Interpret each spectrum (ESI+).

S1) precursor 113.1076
113.108 470 C6H13N2+ precursor
96.081 776 C6H10N+ loss of NH3
81.057 20
79.055 22
72.081 55 C4H10N+ loss of C2H3N
70.065 999 C4H8N+ loss of C2H5N
58.066 112 C3H8N+ loss of C3H5N
56.050 57 C3H6N+ loss of C3H7N
What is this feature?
The ion is C6H13N2+. Eluted at 10.0 min. CE 30.

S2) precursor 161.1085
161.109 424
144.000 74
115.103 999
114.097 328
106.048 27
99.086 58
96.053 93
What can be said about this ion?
Unknown. Eluted at 10.0 min. CE 30.

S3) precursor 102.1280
102.128 999 C6H16N+ precursor
87.885 6
74.097 159 C4H12N+ loss of C2H4
72.081 28 C4H10N+ loss of C2H6
66.096 5
60.081 144 C3H10N+ loss of C3H6
58.066 60 C3H8N+ loss of C3H8
What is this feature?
The ion is C6H16N+. Likely class: Organonitrogen compounds. Eluted at 10.0 min. CE 30.

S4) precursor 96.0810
96.081 999 C6H10N+ precursor
81.057 221
80.050 43 C5H6N+ loss of CH4
79.055 67 C6H7+ loss of NH3
64.886 32
Best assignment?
C6H10N+; most likely C6H9N as [M+H]+. No structure assigned. Eluted at 10.0 min. CE 30.
Candidates for C6H9N [M+H]+, with the chance of each: 2,5-Dimethyl-1H-pyrrole, Cc1ccc(C)[nH]1: 0.47; 2,4-dimethyl-1H-pyrrole, Cc1c[nH]c(C)c1: 0.06; 2,3-dimethyl-1H-pyrrole, Cc1cc[nH]c1C: 0.05; 3,4-dimethyl-1H-pyrrole, Cc1c[nH]cc1C: 0.03; something else: 0.39

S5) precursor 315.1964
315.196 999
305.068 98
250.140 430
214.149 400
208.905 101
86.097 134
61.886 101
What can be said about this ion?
No confident match or formula. Eluted at 10.1 min. CE 30.

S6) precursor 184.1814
184.181 70 C10H22N3+ precursor
139.123 75 C8H15N2+ loss of C2H7N
125.000 20
113.108 999 C6H13N2+ loss of C4H9N
96.081 60 C6H10N+ loss of C4H12N2
86.097 60 C5H12N+ loss of C5H10N2
72.081 622 C4H10N+ loss of C6H12N2
Best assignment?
The ion is C10H22N3+. Eluted at 10.1 min. CE 30.

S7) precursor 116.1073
116.107 97 C6H14NO+ precursor
98.097 163 C6H12N+ loss of H2O
75.961 27
74.097 171 C4H12N+ loss of C2H2O
73.084 34
72.081 999 C4H10N+ loss of C2H4O
Identity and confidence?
The ion is C6H14NO+. Eluted at 10.1 min. CE 30.

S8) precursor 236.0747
219.048 999 C12H11O2S+ loss of NH3
201.191 66
141.001 278 C6H5O2S+ (piece *S(=O)(=O)c1ccccc1)
95.049 58 C6H7O+ loss of C6H7NOS
Which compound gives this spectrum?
Diphenylsulfone, O=S(=O)(c1ccccc1)c1ccccc1; C12H10O2S, [M+NH4]+. No standard was run. Eluted at 10.1 min. CE 30.
Candidates for C12H10O2S [M+NH4]+, with the chance of each: Diphenylsulfone, O=S(=O)(c1ccccc1)c1ccccc1: 0.95; something else: 0.05

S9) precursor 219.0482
219.048 986 C12H11O2S+ precursor
190.953 63
141.001 999 C6H5O2S+ loss of C6H6
105.045 233
95.049 655 C6H7O+ loss of C6H4OS
77.039 38
53.039 211 C4H5+ loss of C8H6O2S
Best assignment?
C12H11O2S+; most likely C12H10O2S as [M+H]+. No structure assigned. Likely class: Benzene and substituted derivatives. Eluted at 10.1 min. CE 30.
Candidates for C12H10O2S [M+H]+, with the chance of each: Diphenylsulfone, O=S(=O)(c1ccccc1)c1ccccc1: 0.47; something else: 0.53

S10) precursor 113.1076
113.108 484 C6H13N2+ precursor
96.081 749 C6H10N+ loss of NH3
79.054 47
72.081 56 C4H10N+ loss of C2H3N
70.065 999 C4H8N+ loss of C2H5N
58.066 110 C3H8N+ loss of C3H5N
56.050 50 C3H6N+ loss of C3H7N
Identity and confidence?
The ion is C6H13N2+. Eluted at 10.1 min. CE 30.

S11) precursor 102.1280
102.128 999 C6H16N+ precursor
74.097 140 C4H12N+ loss of C2H4
74.060 6
72.081 31 C4H10N+ loss of C2H6
60.081 112 C3H10N+ loss of C3H6
58.066 62 C3H8N+ loss of C3H8
57.070 6 C4H9+ loss of C2H7N
Best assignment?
The ion is C6H16N+. Eluted at 10.1 min. CE 30.

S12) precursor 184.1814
184.181 74 C10H22N3+ precursor
163.996 25
139.123 95 C8H15N2+ loss of C2H7N
113.108 999 C6H13N2+ loss of C4H9N
96.081 70 C6H10N+ loss of C4H12N2
72.081 592 C4H10N+ loss of C6H12N2
70.065 23
What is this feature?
The ion is C10H22N3+. Eluted at 10.1 min. CE 30.

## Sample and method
Source: Homo sapiens
Instrument: Thermo Q Exactive Plus Orbitrap
Method: HILIC, positive mode
Time: time point 2
Material: jejunum lumen supernatant
Sample: factor: Time point 2
Study: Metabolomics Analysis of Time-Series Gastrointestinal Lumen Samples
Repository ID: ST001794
